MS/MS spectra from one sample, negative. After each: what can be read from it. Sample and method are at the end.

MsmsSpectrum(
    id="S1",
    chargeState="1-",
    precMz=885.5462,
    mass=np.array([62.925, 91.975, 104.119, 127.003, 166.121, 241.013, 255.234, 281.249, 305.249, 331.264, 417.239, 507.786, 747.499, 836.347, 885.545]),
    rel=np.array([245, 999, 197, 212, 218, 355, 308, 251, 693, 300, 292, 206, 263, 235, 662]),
    annotation=["", "", "", "", "", "C6H10O8P-", "C16H31O2-", "C18H33O2-", "C20H33O2-", "C22H35O2-", "", "", "C43H72O8P-", "", "C47H82O13P- precursor"]
)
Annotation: Lipid: PI 38:4 (C47H83O13P, [M-H]-). RT 9.1 min. Collision energy 27.5.

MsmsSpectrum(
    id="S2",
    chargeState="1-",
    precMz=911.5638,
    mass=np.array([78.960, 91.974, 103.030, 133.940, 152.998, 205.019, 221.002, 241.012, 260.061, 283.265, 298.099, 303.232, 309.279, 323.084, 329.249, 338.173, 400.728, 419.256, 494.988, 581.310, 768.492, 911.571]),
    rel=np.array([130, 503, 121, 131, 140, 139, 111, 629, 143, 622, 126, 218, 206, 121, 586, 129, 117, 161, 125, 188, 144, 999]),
    annotation=["O3P-", "", "", "", "", "", "C10H6O4P-", "C6H10O8P-", "C14H13O3P-•", "C18H35O2-", "", "C20H31O2-", "C20H37O2-", "", "C22H33O2-", "C18H26O6-•", "", "C21H40O6P-", "", "C27H50O11P-", "C42H73O10P-•", "C49H84O13P- precursor"]
)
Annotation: [M-H]- of PI 40:5, C49H85O13P (rule-based lipid annotation). RT 9.7 min. Collision energy 27.5.

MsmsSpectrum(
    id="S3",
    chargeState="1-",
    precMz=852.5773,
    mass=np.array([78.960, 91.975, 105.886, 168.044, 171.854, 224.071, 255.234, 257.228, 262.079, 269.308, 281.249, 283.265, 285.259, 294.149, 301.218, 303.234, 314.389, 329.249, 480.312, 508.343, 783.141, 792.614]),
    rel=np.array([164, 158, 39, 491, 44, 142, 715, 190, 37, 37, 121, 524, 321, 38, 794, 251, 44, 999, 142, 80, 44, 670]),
    annotation=["O3P-", "", "", "C4H11NO4P-", "", "", "C16H31O2-", "C19H29-", "", "", "C18H33O2-", "C18H35O2-", "C21H33-", "", "C20H29O2-", "C20H31O2-", "", "C22H33O2-", "C23H47NO7P-", "C25H51NO7P-", "", ""]
)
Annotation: C47H83NO10P-; most likely C46H82NO8P as [M+HCOO]-. No structure assigned. Class: Glycerophospholipids. (p = 0.93). RT 9.8 min. Collision energy 27.5.

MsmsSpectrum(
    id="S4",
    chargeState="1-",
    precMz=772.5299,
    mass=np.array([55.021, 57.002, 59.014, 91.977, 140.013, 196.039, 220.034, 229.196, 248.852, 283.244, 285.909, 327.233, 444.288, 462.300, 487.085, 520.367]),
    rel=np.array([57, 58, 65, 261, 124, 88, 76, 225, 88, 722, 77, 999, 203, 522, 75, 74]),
    annotation=["", "", "C2H3O2-", "", "C2H7NO4P-", "C5H11NO5P-", "", "C17H25-", "", "C21H31-", "", "", "C23H43NO5P-", "", "", ""]
)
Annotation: Composition C45H75NO7P-; not identified further. Class: Glycerophospholipids. (p = 1.00). RT 9.8 min. Collision energy 27.5.

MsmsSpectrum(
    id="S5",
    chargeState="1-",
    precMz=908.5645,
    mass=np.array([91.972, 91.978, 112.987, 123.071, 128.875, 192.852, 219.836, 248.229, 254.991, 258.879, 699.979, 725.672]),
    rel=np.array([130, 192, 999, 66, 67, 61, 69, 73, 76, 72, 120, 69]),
    annotation=["", "", "C2H2NaO4-", "", "", "", "", "", "", "", "", ""]
)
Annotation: Composition C47H84NNaO12P-; not identified further. This ion alone may not settle the call. (p = 0.96). RT 9.9 min. Collision energy 27.5.

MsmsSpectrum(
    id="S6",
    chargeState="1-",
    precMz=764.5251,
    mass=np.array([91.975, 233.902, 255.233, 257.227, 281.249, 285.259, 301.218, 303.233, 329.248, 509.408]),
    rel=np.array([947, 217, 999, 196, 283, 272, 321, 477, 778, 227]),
    annotation=["", "", "C16H31O2-", "C19H29-", "C18H33O2-", "C21H33-", "C20H29O2-", "C20H31O2-", "C22H33O2-", ""]
)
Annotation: C43H75NO8P-; most likely C43H76NO8P as [M-H]-. No structure assigned. Class: Glycerophospholipids. (p = 0.91). RT 9.9 min. Collision energy 27.5.

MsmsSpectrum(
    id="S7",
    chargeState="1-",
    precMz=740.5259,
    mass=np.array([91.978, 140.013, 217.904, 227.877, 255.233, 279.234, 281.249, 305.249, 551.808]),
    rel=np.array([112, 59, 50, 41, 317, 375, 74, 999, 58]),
    annotation=["", "C2H7NO4P-", "", "", "C16H31O2-", "C18H31O2-", "C18H33O2-", "C20H33O2-", ""]
)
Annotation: Fragments are those of a phosphatidylethanolamine. Mass fits PE 16:0_20:3, C41H76NO8P, as [M-H]-. RT 10.1 min. Collision energy 27.5.

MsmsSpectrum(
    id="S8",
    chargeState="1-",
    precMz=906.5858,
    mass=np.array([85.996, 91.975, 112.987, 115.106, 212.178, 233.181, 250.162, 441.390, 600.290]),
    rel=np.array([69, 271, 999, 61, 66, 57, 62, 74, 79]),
    annotation=["", "", "C2H2NaO4-", "", "", "", "C18H20N-", "", "C27H48NNaO10P-"]
)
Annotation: Composition C48H86NNaO11P-; not identified further. This ion alone may not settle the call. (p = 0.97). RT 10.2 min. Collision energy 27.5.

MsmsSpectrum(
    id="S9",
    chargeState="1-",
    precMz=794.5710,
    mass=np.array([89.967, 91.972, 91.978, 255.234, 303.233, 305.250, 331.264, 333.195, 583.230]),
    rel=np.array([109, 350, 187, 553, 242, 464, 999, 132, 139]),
    annotation=["", "", "", "C16H31O2-", "C20H31O2-", "C20H33O2-", "C22H35O2-", "", ""]
)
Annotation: C45H81NO8P-; most likely C45H82NO8P as [M-H]-. No structure assigned. Class: Glycerophospholipids. (p = 0.97). RT 10.3 min. Collision energy 27.5.
Ranked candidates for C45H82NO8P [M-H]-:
  14% PE-NMe2(22:4(7Z,10Z,13Z,16Z)/16:0), CCCCCC=CCC=CCC=CCC=CCCCCCC(=O)OCC(COP(=O)(O)OCCN(C)C)OC(=O)CCCCCCCCCCCCCCC
  14% PE-NMe2(16:0/22:4(7Z,10Z,13Z,16Z)), CCCCCC=CCC=CCC=CCC=CCCCCCC(=O)OC(COC(=O)CCCCCCCCCCCCCCC)COP(=O)(O)OCCN(C)C
  4% PE-NMe2(18:1(11Z)/20:3(8Z,11Z,14Z)), CCCCCC=CCC=CCC=CCCCCCCC(=O)OC(COC(=O)CCCCCCCCCC=CCCCCCC)COP(=O)(O)OCCN(C)C
  4% PE-NMe2(20:3(8Z,11Z,14Z)/18:1(9Z)), CCCCCC=CCC=CCC=CCCCCCCC(=O)OCC(COP(=O)(O)OCCN(C)C)OC(=O)CCCCCCCC=CCCCCCCCC
  64% none of these

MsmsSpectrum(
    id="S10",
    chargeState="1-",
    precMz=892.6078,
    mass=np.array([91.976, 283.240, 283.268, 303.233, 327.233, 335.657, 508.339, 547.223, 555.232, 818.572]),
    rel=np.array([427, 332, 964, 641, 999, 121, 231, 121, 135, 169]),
    annotation=["", "", "", "C20H31O2-", "", "", "C25H51NO7P-", "", "", "C47H81NO8P-"]
)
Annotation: Level 3: PC 18:0_22:6 | C48H84NO8P | [M+CH3COO]-. RT 10.4 min. Collision energy 27.5.

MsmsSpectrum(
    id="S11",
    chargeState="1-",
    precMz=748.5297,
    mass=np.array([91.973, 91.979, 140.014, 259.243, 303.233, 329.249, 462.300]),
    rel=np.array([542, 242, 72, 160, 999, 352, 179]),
    annotation=["", "", "", "C19H31-", "C20H31O2-", "C22H33O2-", "C23H45NO6P-"]
)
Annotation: C43H75NO7P-; most likely C43H76NO7P as [M-H]-. No structure assigned. Class: Glycerophospholipids. (p = 0.98). RT 10.4 min. Collision energy 27.5.

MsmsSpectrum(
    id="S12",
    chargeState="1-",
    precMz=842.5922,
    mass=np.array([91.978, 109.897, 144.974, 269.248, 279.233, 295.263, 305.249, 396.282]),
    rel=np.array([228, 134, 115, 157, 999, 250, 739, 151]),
    annotation=["", "", "", "C17H33O2-", "C18H31O2-", "C19H35O2-", "C20H33O2-", ""]
)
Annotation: C46H85NO10P-; most likely C45H84NO8P as [M+HCOO]-. No structure assigned. Class: Glycerophospholipids. (p = 0.96). RT 10.5 min. Collision energy 27.5.

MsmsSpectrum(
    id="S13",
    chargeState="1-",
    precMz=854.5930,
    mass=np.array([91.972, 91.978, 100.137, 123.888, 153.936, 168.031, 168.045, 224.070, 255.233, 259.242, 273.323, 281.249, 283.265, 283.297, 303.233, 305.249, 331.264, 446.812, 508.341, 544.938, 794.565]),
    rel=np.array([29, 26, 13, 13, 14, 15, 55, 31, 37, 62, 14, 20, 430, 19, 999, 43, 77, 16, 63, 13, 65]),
    annotation=["", "", "", "", "", "", "C4H11NO4P-", "", "", "C19H31-", "", "", "C18H35O2-", "", "C20H31O2-", "C20H33O2-", "C22H35O2-", "", "C25H51NO7P-", "", ""]
)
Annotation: Composition C47H85NO10P-; not identified further. Class: Glycerophospholipids. (p = 1.00). RT 10.5 min. Collision energy 27.5.

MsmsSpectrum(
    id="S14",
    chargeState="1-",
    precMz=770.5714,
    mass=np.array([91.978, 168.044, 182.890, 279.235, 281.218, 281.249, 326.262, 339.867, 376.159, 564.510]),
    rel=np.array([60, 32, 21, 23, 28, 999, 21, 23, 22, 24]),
    annotation=["", "", "", "", "", "C18H33O2-", "", "", "", ""]
)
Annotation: C43H81NO8P-; most likely C43H82NO8P as [M-H]-. No structure assigned. Class: Glycerophospholipids. (p = 0.96). RT 10.6 min. Collision energy 27.5.
Ranked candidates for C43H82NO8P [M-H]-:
  14% PE-NMe2(18:1(11Z)/18:1(9Z)), CCCCCCC=CCCCCCCCCCC(=O)OCC(COP(=O)(O)OCCN(C)C)OC(=O)CCCCCCCC=CCCCCCCCC
  86% none of these

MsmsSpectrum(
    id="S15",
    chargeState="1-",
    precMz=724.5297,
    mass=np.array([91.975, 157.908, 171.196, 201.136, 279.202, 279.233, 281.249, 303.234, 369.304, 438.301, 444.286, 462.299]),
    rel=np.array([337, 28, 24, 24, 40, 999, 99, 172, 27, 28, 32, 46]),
    annotation=["", "", "", "", "", "C18H31O2-", "C18H33O2-", "C20H31O2-", "", "", "", "C23H45NO6P-"]
)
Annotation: C41H75NO7P-; most likely C41H76NO7P as [M-H]-. No structure assigned. Class: Glycerophospholipids. (p = 0.94). RT 10.6 min. Collision energy 27.5.

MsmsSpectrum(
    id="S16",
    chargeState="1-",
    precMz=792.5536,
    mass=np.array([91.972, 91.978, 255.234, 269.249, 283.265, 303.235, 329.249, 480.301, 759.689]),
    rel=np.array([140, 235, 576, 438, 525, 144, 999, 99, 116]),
    annotation=["", "", "C16H31O2-", "C17H33O2-", "C18H35O2-", "C20H31O2-", "C22H33O2-", "", ""]
)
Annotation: C45H79NO8P-; most likely C45H80NO8P as [M-H]-. No structure assigned. Class: Glycerophospholipids. (p = 0.95). RT 11.4 min. Collision energy 27.5.

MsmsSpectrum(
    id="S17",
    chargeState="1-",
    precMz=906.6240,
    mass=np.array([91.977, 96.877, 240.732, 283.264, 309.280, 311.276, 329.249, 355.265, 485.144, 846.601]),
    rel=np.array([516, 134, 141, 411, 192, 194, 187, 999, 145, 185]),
    annotation=["", "", "", "C18H35O2-", "C20H37O2-", "C23H35-", "C22H33O2-", "", "", "C49H85NO8P-"]
)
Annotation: Level 3: PC 42:6 | C50H88NO8P | [M+HCOO]-. Only the total of carbons and double bonds is known. RT 11.7 min. Collision energy 27.5.

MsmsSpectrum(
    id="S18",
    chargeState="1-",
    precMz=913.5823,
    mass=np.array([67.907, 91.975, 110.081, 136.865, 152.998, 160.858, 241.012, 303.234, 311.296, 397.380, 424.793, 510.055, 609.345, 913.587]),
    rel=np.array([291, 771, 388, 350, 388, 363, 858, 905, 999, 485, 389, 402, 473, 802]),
    annotation=["", "", "", "", "", "", "C6H10O8P-", "C20H31O2-", "C20H39O2-", "", "", "", "C29H54O11P-", "C49H86O13P- precursor"]
)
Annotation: phosphatidylinositol; PI 20:0_20:4; C49H87O13P; [M-H]-. Chain lengths come from the fragments; sn-positions and double-bond positions are open. RT 11.8 min. Collision energy 27.5.

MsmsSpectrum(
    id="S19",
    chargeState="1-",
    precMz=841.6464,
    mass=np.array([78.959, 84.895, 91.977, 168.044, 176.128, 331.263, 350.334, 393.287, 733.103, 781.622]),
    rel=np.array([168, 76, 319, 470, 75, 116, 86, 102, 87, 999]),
    annotation=["O3P-", "", "", "C4H11NO4P-", "", "", "", "", "", "C45H86N2O6P-"]
)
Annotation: Composition C47H90N2O8P-; not identified further. Class: Sphingolipids. (p = 0.90). RT 11.9 min. Collision energy 27.5.

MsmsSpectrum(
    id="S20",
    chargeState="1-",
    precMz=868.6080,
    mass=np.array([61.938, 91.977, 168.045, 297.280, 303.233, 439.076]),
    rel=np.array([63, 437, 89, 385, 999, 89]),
    annotation=["", "", "", "C19H37O2-", "C20H31O2-", ""]
)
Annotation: Composition C48H87NO10P-; not identified further. Class: Glycerophospholipids. (p = 1.00). RT 11.9 min. Collision energy 27.5.

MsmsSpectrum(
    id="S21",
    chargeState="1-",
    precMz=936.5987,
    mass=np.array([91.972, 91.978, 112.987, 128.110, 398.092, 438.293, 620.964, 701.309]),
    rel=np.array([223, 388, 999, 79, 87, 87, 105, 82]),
    annotation=["", "", "C2H2NaO4-", "", "", "", "", ""]
)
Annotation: Composition C49H88NNaO12P-; not identified further. This ion alone may not settle the call. (p = 0.90). RT 12.0 min. Collision energy 27.5.

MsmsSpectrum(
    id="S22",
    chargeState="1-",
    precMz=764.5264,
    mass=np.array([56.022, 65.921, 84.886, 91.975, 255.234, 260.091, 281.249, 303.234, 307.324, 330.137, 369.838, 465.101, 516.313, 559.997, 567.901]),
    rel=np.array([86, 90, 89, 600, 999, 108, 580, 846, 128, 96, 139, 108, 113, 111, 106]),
    annotation=["", "", "", "", "C16H31O2-", "C7H19NO7P-", "C18H33O2-", "C20H31O2-", "", "C18H20NO5-", "", "", "C26H47NO7P-", "", ""]
)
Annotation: C43H75NO8P-; most likely C43H76NO8P as [M-H]-. No structure assigned. Class: Glycerophospholipids. (p = 0.96). RT 12.4 min. Collision energy 27.5.

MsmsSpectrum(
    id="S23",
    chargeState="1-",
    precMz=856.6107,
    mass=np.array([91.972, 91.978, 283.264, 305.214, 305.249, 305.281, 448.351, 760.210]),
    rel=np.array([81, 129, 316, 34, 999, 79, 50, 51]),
    annotation=["", "", "C18H35O2-", "", "C20H33O2-", "", "", ""]
)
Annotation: Composition C47H87NO10P-; not identified further. Class: Glycerophospholipids. (p = 0.99). RT 12.7 min. Collision energy 27.5.

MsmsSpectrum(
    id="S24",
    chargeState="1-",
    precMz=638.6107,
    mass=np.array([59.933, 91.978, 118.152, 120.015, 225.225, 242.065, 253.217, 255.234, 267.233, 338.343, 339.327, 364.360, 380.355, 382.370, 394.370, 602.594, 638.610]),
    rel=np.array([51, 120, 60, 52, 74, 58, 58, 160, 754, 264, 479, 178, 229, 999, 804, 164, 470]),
    annotation=["", "", "", "", "", "", "C16H29O2-", "C16H31O2-", "C17H31O2-", "C22H44NO-", "C22H43O2-", "C24H46NO-", "C24H46NO2-", "C24H48NO2-", "C25H48NO2-", "C40H76NO2-", "C40H80NO4- precursor"]
)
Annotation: Composition C40H80NO4-; not identified further. Class: Sphingolipids. This ion alone may not settle the call. (p = 0.91). RT 16.0 min. Collision energy 27.5.

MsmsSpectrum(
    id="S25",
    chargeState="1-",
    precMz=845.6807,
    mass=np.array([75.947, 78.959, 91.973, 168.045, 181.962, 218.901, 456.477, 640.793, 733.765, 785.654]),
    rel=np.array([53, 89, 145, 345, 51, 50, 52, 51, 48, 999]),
    annotation=["", "O3P-", "", "C4H11NO4P-", "", "", "C29H62NO2-", "", "", "C45H90N2O6P-"]
)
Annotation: Composition C47H94N2O8P-; not identified further. Class: Sphingolipids. (p = 0.91). RT 16.5 min. Collision energy 27.5.

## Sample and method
Organism or sample type: Mus musculus
MS platform: Thermo Q Exactive Orbitrap
This injection: medium: control diet; material: blood plasma; treatment: vehicle; diet: ctrl
Dataset: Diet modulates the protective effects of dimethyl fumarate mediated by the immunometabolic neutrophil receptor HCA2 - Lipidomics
